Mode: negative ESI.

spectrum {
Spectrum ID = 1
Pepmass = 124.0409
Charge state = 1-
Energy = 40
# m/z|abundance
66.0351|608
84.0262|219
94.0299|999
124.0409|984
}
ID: Ion formula C6H6NO2-; adduct and structure open. Estimated probability 1.00. Eluted at 58 s.
Peaks:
  66.0351 = C4H4N-
  94.0299 = C5H4NO-
  124.0409 = C6H6NO2- precursor

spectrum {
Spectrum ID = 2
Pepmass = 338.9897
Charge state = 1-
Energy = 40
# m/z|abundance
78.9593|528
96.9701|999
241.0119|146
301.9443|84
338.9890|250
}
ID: Likely formula C6H14O12P2 ([M-H]-, ion C6H13O12P2-). Likely class: Organooxygen compounds. Estimated probability 0.99. Eluted at 61 s.
Peaks:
  78.9593 = O3P-
  96.9701 = H2O4P-
  241.0119 = C6H10O8P-
  338.9890 = C6H13O12P2- precursor
Chance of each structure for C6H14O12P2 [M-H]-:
  Fosfructose, O=P(O)(O)OCC1OC(O)(COP(=O)(O)O)C(O)C1O: 0.30
  1,6-di-O-phosphono-fructose, O=C(COP(=O)(O)O)C(O)C(O)C(O)COP(=O)(O)O: 0.14
  Fructose 2,6-bisphosphate, O=P(O)(O)OCC1OC(CO)(OP(=O)(O)O)C(O)C1O: 0.13
  none of these: 0.43

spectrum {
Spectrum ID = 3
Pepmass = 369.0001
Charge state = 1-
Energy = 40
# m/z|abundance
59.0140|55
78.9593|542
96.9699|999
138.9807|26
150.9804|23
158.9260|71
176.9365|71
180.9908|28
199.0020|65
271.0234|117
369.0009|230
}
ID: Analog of Fructose 1,6-biphosphate (O=C(C(O)COP(=O)(O)O)C(O)C(O)COP(=O)(O)O); mass difference +30.0106, +CH2O. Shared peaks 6, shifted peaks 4. Formula C7H16O13P2, [M-H]-. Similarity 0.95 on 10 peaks. Eluted at 64 s.
Peaks:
  59.0140 = C2H3O2-
  78.9593 = O3P-
  96.9699 = H2O4P-
  138.9807 = C2H4O5P-
  150.9804 = C3H4O5P-
  180.9908 = C4H6O6P-
  199.0020 = C4H8O7P-
  271.0234 = C7H12O9P-
  369.0009 = C7H15O13P2- precursor

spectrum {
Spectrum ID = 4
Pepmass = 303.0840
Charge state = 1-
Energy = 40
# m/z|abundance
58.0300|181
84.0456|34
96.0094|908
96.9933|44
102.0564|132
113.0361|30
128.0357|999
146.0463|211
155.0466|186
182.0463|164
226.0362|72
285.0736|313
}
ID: [M-H]-, C11H16N2O8, CC(=O)NC(CC(=O)O)C(=O)NC(CCC(=O)O)C(=O)O, spaglumic acid [level 2]. Eluted at 64 s.
Peaks:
  58.0300 = C2H4NO-
  84.0456 = C4H6NO-
  96.0094 = C4H2NO2-
  96.9933 = C4HO3-
  102.0564 = C4H8NO2-
  113.0361 = C4H5N2O2-
  128.0357 = C5H6NO3- (piece *C(CC(=O)O)NC(C)=O)
  146.0463 = C5H8NO4- (piece *NC(CCC(=O)O)C(=O)O)
  155.0466 = C6H7N2O3-
  182.0463 = C8H8NO4-
  226.0362 = C9H8NO6-
  285.0736 = C11H13N2O7-

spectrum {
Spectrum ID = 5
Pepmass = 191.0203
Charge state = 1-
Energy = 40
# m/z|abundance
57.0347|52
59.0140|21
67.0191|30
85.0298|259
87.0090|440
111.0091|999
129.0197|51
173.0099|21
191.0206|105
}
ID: Putatively Citric acid (C6H8O7, [M-H]-): O=C(O)CC(O)(CC(=O)O)C(=O)O. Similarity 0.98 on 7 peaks. Eluted at 66 s.
Peaks:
  57.0347 = C3H5O-
  85.0298 = C4H5O2-
  87.0090 = C3H3O3-
  111.0091 = C5H3O3-
  129.0197 = C5H5O4-
  173.0099 = C6H5O6-
  191.0206 = C6H7O7- precursor

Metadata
Sample origin: Mus musculus
Acquired on: Thermo Q Exactive HF hybrid Orbitrap
Sample: genotype: wild type; strain: C57 (wild-type control for Shank3b); material: anterior cingulate cortex; chromatography: Reversed phase; Thermo Hypersil GOLD aQ (100 x 2.1mm,1.9um); treatment: WT; sample source: Anterior Cingulate Cortex
Data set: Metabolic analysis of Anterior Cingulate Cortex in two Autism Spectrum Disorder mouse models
